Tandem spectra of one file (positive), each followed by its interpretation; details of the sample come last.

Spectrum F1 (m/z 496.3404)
m/z 184.0740 [100] 125.0000 [13](C2H6O4P+) 185.0791 [11] 86.0961 [9](C5H12N+) 104.1068 [8](C5H14NO+) 496.3372 [7](C24H51NO7P+ precursor) 313.2740 [6](C19H37O3+) 258.1122 [4] 167.9774 [3] 314.7655 [3] 437.2097 [3].
Result: Lipid: LPC 16:0 (C24H50NO7P, [M+H]+). Elutes at 399 s.

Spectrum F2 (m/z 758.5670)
m/z 184.0744 [100] 185.0797 [19] 758.5672 [8](C42H81NO8P+ precursor) 183.9704 [7] 250.2530 [7](C17H32N+) 186.0795 [6] 372.2984 [6] 697.4842 [6] 663.6186 [6] 73.8805 [5] 756.4389 [5] 468.2077 [5] 571.3514 [5] 665.4377 [5] 478.3573 [4] 723.4725 [4] 239.0879 [4] 755.4445 [4].
Result: Fragments are those of a phosphatidylcholine. Mass fits PC 34:2, C42H80NO8P, as [M+H]+. Elutes at 769 s.

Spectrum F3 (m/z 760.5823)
m/z 184.0741 [100] 758.5847 [13] 760.5759 [10](C42H83NO8P+ precursor) 185.0843 [8] 208.1182 [7](C8H18NO5+) 348.2150 [6](C20H30NO4+) 161.1372 [6] 182.1336 [6] 566.3970 [6] 186.1718 [6] 197.2182 [6] 205.0752 [5] 186.0742 [5] 282.0495 [5] 576.4709 [5](C32H67NO5P+) 624.4809 [5] 529.2050 [5] 618.5341 [5].
Result: Level 3: PC 34:1 | C42H82NO8P | [M+H]+. Elutes at 748 s.

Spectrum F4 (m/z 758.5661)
m/z 184.0730 [100] 755.4506 [12] 758.5744 [11](C42H81NO8P+ precursor) 271.0805 [7] 309.1228 [7](C16H22O4P+) 381.1017 [7] 504.3781 [7](C27H55NO5P+) 186.0787 [6] 185.0802 [6](C9H13O4+) 756.5631 [6] 443.1518 [5] 413.8216 [5] 353.2659 [5](C21H37O4+) 455.2304 [5] 363.0999 [5] 601.3842 [5](C32H58O8P+) 603.5163 [5] 175.0932 [4].
Result: phosphatidylcholine; PC 34:2; C42H80NO8P; [M+H]+. Elutes at 773 s.

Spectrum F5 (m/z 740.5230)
m/z 599.5063 [100](C39H67O4+) 600.5052 [37] 682.4798 [34](C38H69NO7P+) 184.0736 [32] 313.2746 [31](C19H37O3+) 185.0737 [27] 603.5374 [25](C39H71O4+) 558.4896 [18](C36H64NO3+) 123.1153 [18](C9H15+) 601.5163 [13](C39H69O4+) 127.1467 [13](C9H19+) 96.0875 [12] 577.5209 [12] 330.2740 [12] 83.0861 [11](C6H11+) 405.3380 [11] 603.4589 [11] 190.1061 [11](C8H16NO4+).
Result: The ion is C41H75NO8P+. Likely class: Glycerophospholipids. Elutes at 539 s.

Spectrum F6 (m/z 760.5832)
m/z 184.0747 [100] 185.0723 [17] 166.0929 [15] 124.9997 [11](C2H6O4P+) 624.4960 [10] 144.0745 [10] 395.2288 [10] 757.5772 [10] 161.1277 [9] 299.0595 [9] 758.5645 [8] 387.2941 [8] 618.5342 [8] 577.5120 [8] 164.0039 [8] 504.4332 [8] 621.4644 [8] 70.0694 [7].
Result: PC 34:1, C42H82NO8P, [M+H]+; phosphatidylcholine by its class-specific fragments. Elutes at 669 s.

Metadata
MS platform: maXis
Study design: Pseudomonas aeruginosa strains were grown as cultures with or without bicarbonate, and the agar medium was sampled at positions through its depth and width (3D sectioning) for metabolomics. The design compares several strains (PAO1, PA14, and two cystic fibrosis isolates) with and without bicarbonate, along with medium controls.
Run type: medium control
Dataset: Bicarbonate and Pseudomonas 3D
